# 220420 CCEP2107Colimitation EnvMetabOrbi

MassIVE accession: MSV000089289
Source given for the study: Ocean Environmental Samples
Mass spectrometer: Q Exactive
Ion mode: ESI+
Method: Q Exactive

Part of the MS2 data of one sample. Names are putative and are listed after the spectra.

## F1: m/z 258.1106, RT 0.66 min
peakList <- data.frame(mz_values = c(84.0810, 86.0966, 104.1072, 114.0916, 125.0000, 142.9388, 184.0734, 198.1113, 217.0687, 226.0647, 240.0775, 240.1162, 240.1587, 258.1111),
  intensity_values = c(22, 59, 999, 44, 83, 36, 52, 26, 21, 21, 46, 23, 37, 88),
  assignment = c(NA, "C5H12N+", "C5H14NO+", "C6H12NO+", "C2H6O4P+", NA, "C5H15NO4P+", NA, NA, NA, NA, NA, NA, "C8H21NO6P+ (precursor)"))
## F2: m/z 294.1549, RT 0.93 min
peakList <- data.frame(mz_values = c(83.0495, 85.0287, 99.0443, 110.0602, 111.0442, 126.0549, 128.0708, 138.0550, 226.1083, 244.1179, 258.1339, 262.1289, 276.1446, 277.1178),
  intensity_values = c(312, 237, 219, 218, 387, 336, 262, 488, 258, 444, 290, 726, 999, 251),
  assignment = c("C5H7O+", "C4H5O2+", "C5H7O2+", "C6H8NO+", "C6H7O2+", "C6H8NO2+", "C6H10NO2+", "C7H8NO2+", "C11H16NO4+", "C11H18NO5+", "C12H20NO5+", "C11H20NO6+", "C12H22NO6+", NA))
## F3: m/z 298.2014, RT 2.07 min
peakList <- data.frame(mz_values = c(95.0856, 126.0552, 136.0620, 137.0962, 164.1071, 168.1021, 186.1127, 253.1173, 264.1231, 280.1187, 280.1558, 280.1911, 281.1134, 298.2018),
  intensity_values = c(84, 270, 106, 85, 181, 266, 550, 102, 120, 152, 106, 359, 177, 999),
  assignment = c("C7H11+", "C6H8NO2+", NA, "C9H13O+", "C10H14NO+", "C9H14NO2+", "C9H16NO3+", NA, NA, NA, NA, "C16H26NO3+", NA, "C16H28NO4+ (precursor)"))
## F4: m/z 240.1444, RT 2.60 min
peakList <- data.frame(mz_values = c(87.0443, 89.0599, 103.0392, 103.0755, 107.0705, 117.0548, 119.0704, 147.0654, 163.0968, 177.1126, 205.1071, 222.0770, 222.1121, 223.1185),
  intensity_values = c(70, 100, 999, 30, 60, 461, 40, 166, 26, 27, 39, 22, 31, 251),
  assignment = c("C4H7O2+", "C4H9O2+", "C4H7O3+", NA, "C4H11O3+", "C5H9O3+", NA, "C6H11O4+", NA, NA, NA, NA, NA, "C9H19O6+"))
## F5: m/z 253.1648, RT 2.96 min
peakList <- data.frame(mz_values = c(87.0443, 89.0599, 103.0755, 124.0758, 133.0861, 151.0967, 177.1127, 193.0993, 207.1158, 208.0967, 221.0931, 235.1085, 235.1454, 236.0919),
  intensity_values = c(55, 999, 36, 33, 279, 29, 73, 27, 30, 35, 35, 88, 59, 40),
  assignment = c("C4H7O2+", "C4H9O2+", NA, NA, "C6H13O3+", NA, "C8H17O4+", NA, NA, NA, NA, NA, NA, NA))
## F6: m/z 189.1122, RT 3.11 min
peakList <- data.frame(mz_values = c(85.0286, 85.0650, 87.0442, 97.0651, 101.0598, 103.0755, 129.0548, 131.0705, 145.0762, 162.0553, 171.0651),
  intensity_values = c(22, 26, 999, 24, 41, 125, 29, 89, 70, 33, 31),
  assignment = c(NA, NA, "C4H7O2+", NA, "C5H9O2+", "C5H11O2+", NA, "C6H11O3+", NA, NA, NA))
## F7: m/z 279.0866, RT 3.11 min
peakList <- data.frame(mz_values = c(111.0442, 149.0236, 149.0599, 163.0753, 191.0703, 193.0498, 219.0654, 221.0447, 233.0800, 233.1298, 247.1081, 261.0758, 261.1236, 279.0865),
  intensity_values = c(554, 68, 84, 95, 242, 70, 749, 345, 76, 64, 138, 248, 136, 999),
  assignment = c("C6H7O2+", "C8H5O3+", "C9H9O2+", "C10H11O2+", "C11H11O3+", "C10H9O4+", "C12H11O4+", "C11H9O5+", NA, NA, NA, "C14H13O5+", NA, "C14H15O6+ (precursor)"))
## F8: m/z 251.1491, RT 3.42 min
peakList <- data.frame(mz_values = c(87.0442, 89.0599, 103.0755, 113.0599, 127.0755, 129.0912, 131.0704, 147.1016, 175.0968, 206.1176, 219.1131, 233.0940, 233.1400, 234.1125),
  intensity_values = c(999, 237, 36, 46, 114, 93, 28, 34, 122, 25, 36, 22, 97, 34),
  assignment = c("C4H7O2+", "C4H9O2+", NA, "C6H9O2+", "C7H11O2+", "C7H13O2+", NA, NA, "C8H15O4+", NA, NA, NA, NA, NA))

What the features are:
F1 (258.1106): Ion formula C8H21NO6P+; adduct and structure open.
F2 (294.1549): Likely formula C12H23NO7 ([M+H]+, ion C12H24NO7+). Estimated probability 0.96.
F3 (298.2014): Ion formula C16H28NO4+; adduct and structure open. Estimated probability 1.00.
F4 (240.1444): Ion formula C9H22NO6+; adduct and structure open. Likely class: Carboxylic acids and derivatives.
F5 (253.1648): Likely formula C11H24O6 ([M+H]+, ion C11H25O6+). Likely class: Organooxygen compounds. Estimated probability 1.00.
F6 (189.1122): Ion formula C9H17O4+; adduct and structure open.
Possible structures for C9H16O4 [M+H]+ (probability): 2-(1,3-dioxan-2-ylmethyl)-1,3-dioxane, C1COC(CC2OCCCO2)OC1: 18% | something else: 82%
F7 (279.0866): Ion formula C14H15O6+; adduct and structure open. Estimated probability 1.00.
F8 (251.1491): Likely formula C11H22O6 ([M+H]+, ion C11H23O6+).
